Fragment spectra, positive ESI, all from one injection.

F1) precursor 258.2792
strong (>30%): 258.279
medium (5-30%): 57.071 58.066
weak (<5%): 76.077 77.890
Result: Composition C16H36NO+; not identified further. RT = 5.2 min.
Possible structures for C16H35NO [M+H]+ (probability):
- 1-(tridecylamino)propan-2-ol, CCCCCCCCCCCCCNCC(C)O: 12%
- 3-(2,4,6-trimethyldecoxy)propan-1-amine, CCCCC(C)CC(C)CC(C)COCCCN: 6%
- 3-(11-methyldodecoxy)propan-1-amine, CC(C)CCCCCCCCCCOCCCN: 4%
- none of these: 78%

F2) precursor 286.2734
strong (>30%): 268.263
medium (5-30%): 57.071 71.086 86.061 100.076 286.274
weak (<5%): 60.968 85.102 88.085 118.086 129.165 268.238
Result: C17H36NO2+; most likely C17H35NO2 as [M+H]+. No structure assigned. RT = 5.3 min

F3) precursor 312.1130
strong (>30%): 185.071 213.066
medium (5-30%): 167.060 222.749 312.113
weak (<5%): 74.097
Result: C20H14N3O+; most likely C20H13N3O as [M+H]+. No structure assigned. RT = 5.3 min.
Possible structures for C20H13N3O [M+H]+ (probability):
- (1H-Indol-3-yl)(9H-pyrido[3,4-b]indol-1-yl)methanone, O=C(c1c[nH]c2ccccc12)c1nccc2c1[nH]c1ccccc12: 16%
- Marinoquinoline F, O=C(c1c[nH]c2ccccc12)c1nc2ccccc2c2cc[nH]c12: 10%
- none of these: 74%

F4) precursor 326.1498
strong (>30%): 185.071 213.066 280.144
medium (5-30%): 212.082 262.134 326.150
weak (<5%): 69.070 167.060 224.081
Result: C18H20N3O3+; most likely C18H19N3O3 as [M+H]+. No structure assigned. RT = 5.4 min.
Possible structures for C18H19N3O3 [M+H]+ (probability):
- CCC(C)C(NC(=O)c1cc2c(cn1)[nH]c1ccccc12)C(=O)O: 5%
- CC(C)CC(NC(=O)c1nccc2c1[nH]c1ccccc12)C(=O)O (in silico): 4%
- CC(C)CC(NC(=O)c1cc2c(cn1)[nH]c1ccccc12)C(=O)O: 3%
- none of these: 88%

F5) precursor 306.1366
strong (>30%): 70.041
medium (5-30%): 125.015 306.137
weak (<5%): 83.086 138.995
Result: C16H21ClN3O+; most likely C16H20ClN3O as [M+H]+. No structure assigned. Likely class: Benzene and substituted derivatives. RT = 5.4 min.
Possible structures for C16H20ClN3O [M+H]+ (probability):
- CC(C)(C1CC1)C(O)(Cn1cncn1)c1ccc(Cl)cc1: 20%
- none of these: 80%

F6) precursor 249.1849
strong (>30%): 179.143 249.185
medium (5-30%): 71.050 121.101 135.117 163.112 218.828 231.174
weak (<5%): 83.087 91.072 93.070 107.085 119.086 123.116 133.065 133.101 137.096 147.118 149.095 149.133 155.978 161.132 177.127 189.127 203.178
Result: C16H25O2+; most likely C16H24O2 as [M+H]+. No structure assigned. RT = 5.4 min

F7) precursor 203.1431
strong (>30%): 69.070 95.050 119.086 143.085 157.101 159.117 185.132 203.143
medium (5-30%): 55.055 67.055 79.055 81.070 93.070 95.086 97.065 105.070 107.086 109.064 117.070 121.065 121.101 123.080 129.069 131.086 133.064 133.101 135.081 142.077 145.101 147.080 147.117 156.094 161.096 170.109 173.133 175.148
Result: Composition C14H19O+; not identified further. RT = 5.4 min

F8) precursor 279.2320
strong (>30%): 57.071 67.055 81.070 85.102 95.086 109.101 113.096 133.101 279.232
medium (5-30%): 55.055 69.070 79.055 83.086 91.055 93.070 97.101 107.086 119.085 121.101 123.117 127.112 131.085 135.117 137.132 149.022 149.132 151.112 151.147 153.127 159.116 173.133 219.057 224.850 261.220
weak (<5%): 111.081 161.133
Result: Composition C18H31O2+; not identified further. Likely class: Fatty Acyls. RT = 5.4 min

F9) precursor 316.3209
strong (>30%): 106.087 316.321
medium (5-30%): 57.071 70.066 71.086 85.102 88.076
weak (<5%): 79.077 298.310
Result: Composition C19H42NO2+; not identified further. RT = 5.4 min

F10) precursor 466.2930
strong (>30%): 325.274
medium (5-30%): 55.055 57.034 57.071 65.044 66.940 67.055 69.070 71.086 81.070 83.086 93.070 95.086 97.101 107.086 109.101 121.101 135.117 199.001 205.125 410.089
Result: lysophosphatidylethanolamine; LPE 17:1; C22H44NO7P; [M+H]+. Double-bond position and branching are not determined. RT = 5.5 min

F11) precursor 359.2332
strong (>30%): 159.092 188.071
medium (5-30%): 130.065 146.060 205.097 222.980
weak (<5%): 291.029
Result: Neutral formula C21H30N2O3 ([M+H]+); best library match C10:0 N-Acyl Tryptophan, SMILES CCCCCCCCCC(=O)NC(Cc1c[nH]c2ccccc12)C(=O)O. RT = 5.5 min

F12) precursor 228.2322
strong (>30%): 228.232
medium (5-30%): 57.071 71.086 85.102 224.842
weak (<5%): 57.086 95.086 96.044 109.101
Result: Composition C14H30NO+; not identified further. RT = 5.5 min

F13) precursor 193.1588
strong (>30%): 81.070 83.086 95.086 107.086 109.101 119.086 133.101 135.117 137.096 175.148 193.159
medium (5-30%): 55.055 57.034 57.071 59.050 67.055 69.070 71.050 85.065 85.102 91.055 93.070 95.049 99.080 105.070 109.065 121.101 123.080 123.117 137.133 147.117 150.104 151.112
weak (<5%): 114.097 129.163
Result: C13H21O+; most likely C13H20O as [M+H]+. No structure assigned. RT = 5.6 min.
Possible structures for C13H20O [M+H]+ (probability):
- beta-ionone, CC(=O)C=CC1=C(C)CCCC1(C)C: 29%
- 2-methyl-3-(2,6,6-trimethylcyclohex-2-en-1-yl)prop-2-enal, CC(C=O)=CC1C(C)=CCCC1(C)C: 4%
- 3a,6-dimethyl-6a-propan-2-yl-3,4-dihydro-1H-pentalen-2-one, CC1=CCC2(C)CC(=O)CC12C(C)C: 4%
- CC(C)=C1CCC2(C)CC(=O)CC12C: 3%
- none of these: 60%

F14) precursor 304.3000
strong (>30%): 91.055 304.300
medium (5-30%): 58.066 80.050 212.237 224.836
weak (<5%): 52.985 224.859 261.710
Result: Benzododecinium, CCCCCCCCCCCC[N+](C)(C)Cc1ccccc1 or a close isomer (C21H38N, [M]+). Likely class: Benzene and substituted derivatives. RT = 5.7 min.
Possible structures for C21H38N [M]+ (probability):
- Benzododecinium, CCCCCCCCCCCC[N+](C)(C)Cc1ccccc1: 94%
- none of these: 6%

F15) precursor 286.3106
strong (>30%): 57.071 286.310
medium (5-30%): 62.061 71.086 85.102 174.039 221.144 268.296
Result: C18H40NO+; most likely C18H39NO as [M+H]+. No structure assigned. RT = 5.7 min

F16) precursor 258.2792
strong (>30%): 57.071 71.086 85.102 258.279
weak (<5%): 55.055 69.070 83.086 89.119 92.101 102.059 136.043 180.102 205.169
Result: Composition C16H36NO+; not identified further. RT = 5.7 min

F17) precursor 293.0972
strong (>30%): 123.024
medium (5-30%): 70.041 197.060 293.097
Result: C19H14FO2+; most likely C19H13FO2 as [M+H]+. No structure assigned. Likely class: Benzene and substituted derivatives. RT = 5.8 min.
Possible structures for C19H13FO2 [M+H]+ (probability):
- (2-fluorophenyl)-(4-phenoxyphenyl)methanone, O=C(c1ccc(Oc2ccccc2)cc1)c1ccccc1F: 26%
- (4-fluorophenyl)-(4-phenoxyphenyl)methanone, O=C(c1ccc(F)cc1)c1ccc(Oc2ccccc2)cc1: 8%
- none of these: 66%

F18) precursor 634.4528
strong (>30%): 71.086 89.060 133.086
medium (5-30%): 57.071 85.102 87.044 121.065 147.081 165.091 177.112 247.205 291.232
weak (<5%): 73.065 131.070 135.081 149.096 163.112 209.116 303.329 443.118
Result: Putatively Nonoxynol-9 (C33H60O10, [M+NH4]+): CCCCCCCCCc1ccc(OCCOCCOCCOCCOCCOCCOCCOCCOCCO)cc1. Compound class: Phenol ethers. RT = 5.8 min

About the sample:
Sample origin: Bacillus subtilis
Instrument: Q Exactive HF
Preparation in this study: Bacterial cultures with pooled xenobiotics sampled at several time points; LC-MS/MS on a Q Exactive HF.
Run details: time: time point 7; method: Q Exactive HF
Project: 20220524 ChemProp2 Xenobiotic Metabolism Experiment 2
